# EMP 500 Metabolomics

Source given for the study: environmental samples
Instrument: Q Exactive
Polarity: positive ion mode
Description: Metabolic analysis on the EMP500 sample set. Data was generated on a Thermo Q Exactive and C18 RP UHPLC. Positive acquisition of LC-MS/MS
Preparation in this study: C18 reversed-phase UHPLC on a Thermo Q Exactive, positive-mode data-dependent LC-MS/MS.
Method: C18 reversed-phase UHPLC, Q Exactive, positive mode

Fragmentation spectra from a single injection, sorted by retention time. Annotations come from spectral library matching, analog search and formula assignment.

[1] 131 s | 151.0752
strong (>30%): 89.0597 100.0243 105.0699 [C8H9+ loss of CH2O2] 107.0491 [C7H7O+ loss of C2H4O] 123.0804 [C8H11O+ loss of CO] 128.0192
medium (5-30%): 79.0544 [C6H7+ loss of C3H4O2] 91.0542 [C7H7+ loss of C2H4O2] 95.0856 [C7H11+ loss of C2O2] 105.0034 109.0648 [C7H9O+ loss of C2H2O] 122.0195 133.0650 [C9H9O+ loss of H2O] 151.0754 [C9H11O2+ (precursor)]
Which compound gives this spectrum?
The ion is C9H11O2+. (p = 1.00)

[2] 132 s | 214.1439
strong (>30%): 197.1171 [C11H17O3+ loss of NH3]
medium (5-30%): 72.0810 81.0701 [C6H9+] 84.9596 86.0967 95.0854 [C7H11+] 107.0855 [C8H11+] 123.0804 [C8H11O+ loss of C3H9NO2] 131.9296 135.1168 [C10H15+ loss of CH5NO3] 149.9402 155.1067 [C9H15O2+ loss of C2H5NO] 161.0960 [C11H13O+ loss of 2 H2O + NH3] 179.1068 [C11H15O2+ loss of H2O + NH3]
Which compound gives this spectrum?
Likely formula C11H16O3 ([M+NH4]+, ion C11H20NO3+). (p = 0.99).
Structure candidates for C11H16O3 [M+NH4]+, most likely first: Loliolide, CC1(C)CC(O)CC2(C)OC(=O)C=C12 17% | CC(=O)CC1C(=O)OC2CCCCC21 3% | 3-acetyl-3-pent-4-enyloxolan-2-one, C=CCCCC1(C(C)=O)CCOC1=O 3% | something else 77%

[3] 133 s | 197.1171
strong (>30%): 107.0855 [C8H11+ loss of C3H6O3] 133.1012 [C10H13+ loss of CH2O2 + H2O] 135.1168 [C10H15+ loss of CH2O3] 179.1066 [C11H15O2+ loss of H2O] 197.1172 [C11H17O3+ (precursor)]
medium (5-30%): 93.0699 [C7H9+] 161.0961 [C11H13O+ loss of 2 H2O] 180.1100
weak (<5%): 91.0542 [C7H7+] 105.0699 [C8H9+ loss of C3H8O3] 119.0855 [C9H11+ loss of C2H6O3] 121.0648 [C8H9O+ loss of C3H8O2] 137.0961 [C9H13O+ loss of C2H4O2] 151.1117 [C10H15O+ loss of CH2O2]
What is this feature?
C11H16O3, seen as [M+H]+. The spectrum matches Loliolide, CC1(C)CC(O)CC2(C)OC(=O)C=C12 (MSI level 2). No standard was run, so an isomer is possible. (Organoheterocyclic compounds > Benzofurans) May be an in-source fragment of 2.

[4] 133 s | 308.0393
strong (>30%): 248.0188 [C11H6NO6+ loss of C2H4O2] 276.0135 308.0395 [C13H10NO8+ (precursor)]
medium (5-30%): 152.0565 215.0186 [C8H7O7+ loss of C5H3NO] 220.0242 [C10H6NO5+ loss of C3H4O3] 277.0170 294.0240 [C12H8NO8+ loss of CH2]
weak (<5%): 187.9978 218.0085 249.0227
Which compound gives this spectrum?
The ion is best explained as C13H10NO8+.

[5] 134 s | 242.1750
strong (>30%): 93.0702 [C7H9+] 107.0858 [C8H11+] 121.1010 [C9H13+] 149.0963 [C10H13O+ loss of C3H11NO2] 197.0121
medium (5-30%): 69.0337 [C4H5O+] 79.0544 [C6H7+] 81.0700 [C6H9+] 102.0913 109.0646 [C7H9O+] 123.1169 [C9H15+] 131.0855 [C10H11+] 150.0996 215.0228
Identity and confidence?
The ion is C13H24NO3+. (p = 0.99)

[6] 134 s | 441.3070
strong (>30%): 70.0655 [C4H8N+] 72.0810 [C4H10N+] 86.0965 [C5H12N+] 109.1013 [C8H13+] 116.0706 [C5H10NO2+] 185.1648 [C10H21N2O+] 213.1597 [C11H21N2O2+] 229.1550 [C11H21N2O3+]
medium (5-30%): 147.0806 [C10H11O+] 183.1492 [C10H19N2O+] 281.2229 [C16H29N2O2+] 326.2439 [C17H32N3O3+]
weak (<5%): 169.1336 [C9H17N2O+] 398.9519
Which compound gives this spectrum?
Likely formula C22H40N4O5 ([M+H]+, ion C22H41N4O5+). (p = 0.96)

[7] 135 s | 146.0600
strong (>30%): 118.0651 [C8H8N+ loss of CO] 146.0601 [C9H8NO+ (precursor)]
medium (5-30%): 91.0543 [C7H7+ loss of C2HNO] 122.0192
weak (<5%): 69.0338 [C4H5O+ loss of C5H3N] 119.0686 123.9644 124.0149
Annotation?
The ion is C9H8NO+. Likely class: Indoles and derivatives. (p = 1.00)

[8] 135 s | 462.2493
strong (>30%): 215.1181 [C13H15N2O+] 231.1129 [C13H15N2O2+] 462.2503 [C26H32N5O3+ (precursor)]
medium (5-30%): 130.0651 [C9H8N+] 146.0600 [C9H8NO+] 174.0548 [C10H8NO2+] 216.1215 270.1590 [C16H20N3O+] 444.2402 [C26H30N5O2+ loss of H2O]
weak (<5%): 86.0966 159.0920 187.0867 [C11H11N2O+] 232.1167 327.1823
Best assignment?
Likely formula C26H31N5O3 ([M+H]+, ion C26H32N5O3+). Likely class: Indoles and derivatives. (p = 0.94).
Structure candidates for C26H31N5O3 [M+H]+, most likely first: O=C(Cc1c[nH]c2ccccc12)NCCCNCCCNC(=O)Cc1c[nH]c2ccc(O)cc12 (in silico) 11% | O=C(Cc1c[nH]c2ccccc12)NCCCNCCCNC(=O)Cc1c[nH]c2cccc(O)c12 (in silico) 4% | something else 85%

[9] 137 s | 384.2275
strong (>30%): 176.1069 [C11H14NO+] 192.1020 [C11H14NO2+] 250.1918 [C14H24N3O+] 384.2293 [C22H30N3O3+ (precursor)]
medium (5-30%): 107.0491 [C7H7O+] 109.1012 [C8H13+] 233.1646 [C14H21N2O+] 366.2172 [C22H28N3O2+ loss of H2O]
weak (<5%): 72.0810 101.0596 120.0810 [C8H10N+] 177.1106 205.1341 [C12H17N2O+] 249.1608
Annotation?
Likely formula C22H29N3O3 ([M+H]+, ion C22H30N3O3+). Likely class: Benzene and substituted derivatives. (p = 0.96)

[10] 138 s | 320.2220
strong (>30%): 302.2106 [C19H28NO2+ loss of H2O] 320.2217 [C19H30NO3+ (precursor)]
medium (5-30%): 128.1067 [C7H14NO+] 285.1228
weak (<5%): 79.0542 86.0964 93.0700 95.0855 [C7H11+] 109.1011 136.1122 137.0960 154.0529 210.1479 303.2140
Annotation?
Likely formula C19H29NO3 ([M+H]+, ion C19H30NO3+). (p = 0.85).
Structure candidates for C19H29NO3 [M+H]+, most likely first: Dihydrotetrabenazine, COc1cc2c(cc1OC)C1CC(O)C(CC(C)C)CN1CC2 17% | something else 83%

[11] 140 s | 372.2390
strong (>30%): 85.0287 [C4H5O2+] 217.0970 372.2390 [C19H34NO6+ (precursor)]
medium (5-30%): 60.0812 [C3H10N+] 71.0495 [C4H7O+] 73.0288 [C3H5O2+] 81.0701 [C6H9+] 86.0967 [C5H12N+] 89.0597 [C4H9O2+] 109.1014 [C8H13+] 125.0965 [C8H13O+] 133.0859 [C6H13O3+] 133.1014 [C10H13+] 189.1025
Which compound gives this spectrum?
acylcarnitine; CAR 12:2;O2; C19H33NO6; [M+H]+.

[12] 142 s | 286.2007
strong (>30%): 85.0285 [C4H5O2+] 286.2014 [C15H28NO4+ (precursor)]
medium (5-30%): 60.0812 [C3H10N+] 97.1012 [C7H13+] 125.0963 [C8H13O+] 130.1228 [C7H16NO+] 227.1276 [C12H19O4+ loss of C3H9N] 228.1956 [C13H26NO2+ loss of C2H2O2]
weak (<5%): 86.0320 144.1019 [C7H14NO2+]
Annotation?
[M+H]+ of CAR 8:1, C15H27NO4 (rule-based lipid annotation). The chain is known only by its carbons and double bonds.

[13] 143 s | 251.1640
strong (>30%): 167.1068 [C10H15O2+ loss of C5H8O]
medium (5-30%): 93.0699 [C7H9+] 111.0441 [C6H7O2+] 121.1012 [C9H13+] 149.0962 [C10H13O+] 168.1101
weak (<5%): 69.0702 83.0493 [C5H7O+] 111.1168 139.1119 251.1636 [C15H23O3+ (precursor)]
Identity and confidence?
Likely formula C15H22O3 ([M+H]+, ion C15H23O3+). (p = 0.83)

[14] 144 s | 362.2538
strong (>30%): 67.0544 [C5H7+] 76.0396 [C2H6NO2+] 81.0700 [C6H9+] 95.0855 [C7H11+] 109.1012 [C8H13+] 137.0961 [C9H13O+] 233.1899 [C16H25O+] 235.1569 251.2007 [C16H27O2+] 308.2216 [C18H30NO3+ loss of 3 H2O] 326.2321 [C18H32NO4+ loss of 2 H2O]
medium (5-30%): 121.1017 [C9H13+] 135.1175 [C10H15+] 215.1808 [C16H23+]
Which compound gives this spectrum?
Likely formula C18H35NO6 ([M+H]+, ion C18H36NO6+). (p = 0.96).
Structure candidates for C18H35NO6 [M+H]+, most likely first: O=C(O)CNC(=O)CCCCCCCC(O)C(O)CCCCCCO (in silico) 16% | something else 84%

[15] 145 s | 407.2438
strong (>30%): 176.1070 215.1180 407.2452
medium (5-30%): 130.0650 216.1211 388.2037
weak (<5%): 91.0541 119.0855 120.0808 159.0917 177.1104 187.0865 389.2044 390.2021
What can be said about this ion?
No confident match or formula.

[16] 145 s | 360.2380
strong (>30%): 85.0285 [C4H5O2+] 255.1587 [C14H23O4+] 360.2385 [C18H34NO6+ (precursor)]
medium (5-30%): 60.0812 [C3H10N+] 81.0699 [C6H9+] 95.0854 [C7H11+] 107.0853 [C8H11+] 135.1165 [C10H15+] 144.1019 [C7H14NO2+] 149.0965 [C10H13O+] 153.1276 [C10H17O+] 205.1353 217.1439 [C11H21O4+] 301.1636 [C15H25O6+ loss of C3H9N]
What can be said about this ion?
CAR 11:1;O2, C18H33NO6, [M+H]+; acylcarnitine by its class-specific fragments. The places of the oxygens and of any double bond are not determined.

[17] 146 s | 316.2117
strong (>30%): 67.0545 [C5H7+] 79.0543 [C6H7+] 81.0701 [C6H9+] 91.0543 [C7H7+] 105.0698 [C8H9+] 107.0855 [C8H11+] 119.0853 [C9H11+] 121.1011 [C9H13+] 135.0803 [C9H11O+] 147.0807 [C10H11O+] 153.0912 [C9H13O2+] 161.0960 [C11H13O+] 245.1536 [C16H21O2+ loss of H9NO3] 298.2373
Identity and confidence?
The ion is C16H30NO5+. (p = 0.92)

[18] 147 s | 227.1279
strong (>30%): 107.0855 [C8H11+] 111.0804 [C7H11O+] 153.0911 [C9H13O2+ loss of C3H6O2] 169.0860 [C9H13O3+ loss of C3H6O] 195.1015 [C11H15O3+ loss of CH4O]
medium (5-30%): 83.0855 [C6H11+] 91.0543 [C7H7+] 95.0492 [C6H7O+] 109.0648 [C7H9O+] 109.1011 [C8H13+] 125.0962 [C8H13O+] 135.0804 [C9H11O+ loss of C3H8O3] 155.0704 [C8H11O3+ loss of C4H8O] 185.1174 [C10H17O3+ loss of C2H2O]
What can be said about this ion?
The ion is C12H19O4+. (p = 1.00)

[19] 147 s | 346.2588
strong (>30%): 85.0285 [C4H5O2+] 346.2592 [C18H36NO5+ (precursor)]
medium (5-30%): 60.0812 [C3H10N+] 81.0699 [C6H9+] 144.1015 [C7H14NO2+] 149.1329 [C11H17+] 167.1430 [C11H19O+] 269.1749 [C15H25O4+ loss of C3H11NO]
weak (<5%): 69.0701 [C5H9+] 83.0857 [C6H11+] 93.0699 [C7H9+] 97.0648 105.0699 [C8H9+] 111.0804
Best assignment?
Fragments are those of a acylcarnitine. Mass fits CAR 11:0;O, C18H35NO5, as [M+H]+.

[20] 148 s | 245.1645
strong (>30%): 100.1121 [C6H14N+] 227.1546 [C15H19N2+ loss of H2O] 245.1654 [C15H21N2O+ (precursor)]
medium (5-30%): 130.0650 [C9H8N+] 144.0809 [C10H10N+] 171.0919 [C11H11N2+ loss of C4H10O] 228.1578
weak (<5%): 101.1157 157.0765 [C10H9N2+ loss of C5H12O] 167.0730 168.0813 210.1285
What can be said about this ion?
Likely formula C15H20N2O ([M+H]+, ion C15H21N2O+). (p = 0.99).
Structure candidates for C15H20N2O [M+H]+, most likely first: 1-(1H-indol-3-yl)-2-(3-methylbutylamino)ethanone, CC(C)CCNCC(=O)c1c[nH]c2ccccc12 50% | 1-(1H-indol-3-yl)-2-(pentylamino)ethanone, CCCCCNCC(=O)c1c[nH]c2ccccc12 19% | something else 31%

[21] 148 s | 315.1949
strong (>30%): 315.1953 [C20H27O3+ (precursor)]
medium (5-30%): 79.0545 [C6H7+] 81.0700 [C6H9+] 95.0492 [C6H7O+] 107.0855 [C8H11+] 135.0805 [C9H11O+] 145.1014 [C11H13+] 149.0963 [C10H13O+] 159.1170 [C12H15+] 167.0705 [C9H11O3+] 173.1328 [C13H17+] 177.0910 [C11H13O2+] 259.1326 [C16H19O3+ loss of C4H8] 297.1852 [C20H25O2+ loss of H2O]
Which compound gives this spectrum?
The ion is C20H27O3+. (p = 0.99)

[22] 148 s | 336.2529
strong (>30%): 101.0598 [C5H9O2+] 244.1694 248.1645 [C15H22NO2+ loss of C5H12O] 336.2529 [C20H34NO3+ (precursor)]
medium (5-30%): 109.1013 [C8H13+] 249.1685 318.2424 [C20H32NO2+ loss of H2O]
weak (<5%): 81.0701 [C6H9+] 86.0965 105.0699 [C8H9+] 119.0701 147.0809 155.0334 300.2313 [C20H30NO+ loss of 2 H2O]
Annotation?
Likely formula C20H33NO3 ([M+H]+, ion C20H34NO3+). (p = 0.72)

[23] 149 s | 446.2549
strong (>30%): 215.1181 [C13H15N2O+] 446.2551 [C26H32N5O2+ (precursor)]
medium (5-30%): 130.0652 [C9H8N+] 216.1214
weak (<5%): 159.0918 [C10H11N2+] 187.0867
What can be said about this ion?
The ion is C26H32N5O2+. Likely class: Indoles and derivatives. (p = 0.97)

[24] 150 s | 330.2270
strong (>30%): 85.0285 [C4H5O2+] 109.1013 [C8H13+] 127.1117 [C8H15O+] 330.2273 [C17H32NO5+ (precursor)]
medium (5-30%): 60.0813 [C3H10N+] 67.0546 [C5H7+] 79.0543 [C6H7+] 81.0701 [C6H9+] 93.0699 [C7H9+] 105.0697 [C8H9+] 131.0854 [C10H11+] 144.1018 [C7H14NO2+] 145.0497 [C6H9O4+] 271.1547 [C14H23O5+ loss of C3H9N]
Annotation?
Lipid: CAR 10:1;O (C17H31NO5, [M+H]+). Only the carbons, unsaturation and extra oxygens of the chain are known.

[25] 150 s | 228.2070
strong (>30%): 72.0810 [C4H10N+] 156.1384 [C9H18NO+ loss of C3H8N2] 183.1493 [C10H19N2O+ loss of C2H7N]
weak (<5%): 57.0705 163.9402 184.1520
Annotation?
The ion is C12H26N3O+. (p = 0.92)

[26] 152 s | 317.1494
strong (>30%): 148.0756 [C9H10NO+] 166.0863 [C9H12NO2+] 194.0815 [C10H12NO3+] 271.1450 [C16H19N2O2+ loss of CH2O2]
medium (5-30%): 81.0700 [C6H9+] 86.0965 [C5H12N+] 105.0699 [C8H9+] 131.0857 [C10H11+] 136.0756 [C8H10NO+] 149.0964 [C10H13O+] 229.1335 [C14H17N2O+ loss of C3H4O3] 247.1690 257.1285 [C15H17N2O2+ loss of C2H4O2] 299.1390 [C17H19N2O3+ loss of H2O]
Which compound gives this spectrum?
The ion is C17H21N2O4+. (p = 0.99)

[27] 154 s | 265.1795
strong (>30%): 71.0497 [C4H7O+] 79.0548 [C6H7+] 91.0545 [C7H7+] 95.0859 [C7H11+] 117.0702 [C9H9+] 119.0858 [C9H11+] 123.0807 [C8H11O+] 131.0862 [C10H11+] 133.1015 [C10H13+] 149.0972 161.0972 163.1121 [C11H15O+] 187.1123 [C13H15O+ loss of C3H10O2] 247.1703 [C16H23O2+ loss of H2O]
What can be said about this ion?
The ion is C16H25O3+. (p = 1.00).
Structure candidates for C16H24O3 [M+H]+, most likely first: dinor-OPDA, CCC=CCC1C(=O)C=CC1CCCCCC(=O)O 15% | something else 85%

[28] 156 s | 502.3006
strong (>30%): 502.3011 [C25H44NO9+ (precursor)]
medium (5-30%): 58.0656 [C3H8N+] 100.1122 [C6H14N+] 137.0598 [C8H9O2+] 144.1021 [C7H14NO2+] 236.1495 [C10H22NO5+] 484.2918 [C25H42NO8+ loss of H2O]
weak (<5%): 60.0812 [C3H10N+] 89.0596 [C4H9O2+] 111.0440 [C6H7O2+] 203.1433 [C14H19O+] 249.1483 [C15H21O3+] 267.1597 [C15H23O4+] 485.2915
What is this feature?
Best ion formula, uncertain: C25H44NO9+. (p = 0.64)

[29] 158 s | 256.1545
strong (>30%): 125.0962 [C8H13O+] 137.0961 [C9H13O+] 221.1174 [C13H17O3+ loss of H2O + NH3] 239.1280 [C13H19O4+ loss of NH3]
medium (5-30%): 85.0286 [C4H5O2+] 89.0601 [C4H9O2+] 95.0859 [C7H11+] 97.0649 [C6H9O+] 107.0858 [C8H11+] 139.0761 [C8H11O2+] 153.0919 [C9H13O2+] 179.1069 [C11H15O2+ loss of C2H7NO2] 197.1173 [C11H17O3+ loss of C2H5NO] 232.9287
Identity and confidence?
Likely formula C13H18O4 ([M+NH4]+, ion C13H22NO4+). (p = 0.98)

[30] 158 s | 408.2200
strong (>30%): 69.0338 [C4H5O+] 155.0703 [C8H11O3+] 390.2202
medium (5-30%): 79.0545 [C6H7+] 87.0441 [C4H7O2+] 95.0854 [C7H11+] 100.0759 105.0547 [C4H9O3+] 173.0807 [C8H13O4+] 191.0918 [C8H15O5+] 259.1178 [C12H19O6+] 277.1276 [C12H21O7+] 408.2244 [C18H34NO9+ (precursor)]
weak (<5%): 93.0700 [C7H9+]
What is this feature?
Likely formula C18H30O9 ([M+NH4]+, ion C18H34NO9+). Likely class: Carboxylic acids and derivatives. (p = 0.90).
Structure candidates for C18H30O9 [M+NH4]+, most likely first: CCOC(=O)CC(C)OC(=O)CC(C)OC(=O)CC(C)OC(=O)CC(C)O (in silico) 21% | something else 79%

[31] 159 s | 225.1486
strong (>30%): 99.0442 [C5H7O2+] 107.0855 [C8H11+] 123.0808 [C8H11O+] 167.1069 [C10H15O2+ loss of C3H6O] 183.1384 [C11H19O2+ loss of C2H2O]
medium (5-30%): 71.0495 [C4H7O+] 81.0336 [C5H5O+] 81.0701 [C6H9+] 83.0858 [C6H11+] 109.0650 [C7H9O+] 123.1170 [C9H15+] 149.0965 [C10H13O+ loss of C3H8O2] 162.0075 225.1484 [C13H21O3+ (precursor)]
Which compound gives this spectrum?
The ion is C13H21O3+. (p = 1.00)

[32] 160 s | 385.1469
strong (>30%): 213.0735 [C8H14NaO5+] 385.1458 [C16H26NaO9+ (precursor)]
medium (5-30%): 89.0599 [C4H9O2+] 195.0631 [C8H12NaO4+] 281.0992 [C12H18NaO6+] 299.1096 [C12H20NaO7+ loss of C4H6O2]
weak (<5%): 81.0699 [C6H9+] 95.0853 [C7H11+] 105.0697 [C8H9+] 107.0857 [C8H11+] 119.0853 [C9H11+] 133.0856 [C6H13O3+] 145.1013 [C11H13+] 326.2467
Which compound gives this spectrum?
Likely formula C16H26O9 ([M+Na]+, ion C16H26NaO9+). (p = 0.95).
Structure candidates for C16H26O9 [M+Na]+, most likely first: CC(O)CC(=O)OC(C)CC(=O)OC(C)CC(=O)OC(C)CC(=O)O 46% | CCC(O)C(=O)OC(CC)C(=O)OC(CC)C(=O)OC(CC)C(=O)O 4% | something else 50%

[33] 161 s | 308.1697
strong (>30%): 69.0339 [C4H5O+] 87.0442 [C4H7O2+] 101.0598 [C5H9O2+] 119.0704 [C5H11O3+]
medium (5-30%): 59.0496 [C3H7O+] 81.0703 [C6H9+] 109.0650 [C7H9O+] 109.1012 [C8H13+] 155.0704 [C8H11O3+] 173.0816 [C8H13O4+] 187.0966 [C9H15O4+] 205.1070 [C9H17O5+] 273.1847 291.1931
What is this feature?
Likely formula C13H22O7 ([M+NH4]+, ion C13H26NO7+). (p = 0.97).
Structure candidates for C13H22O7 [M+NH4]+, most likely first: COC(=O)CC(C)OC(=O)CC(C)OC(=O)CC(C)O 11% | something else 89%
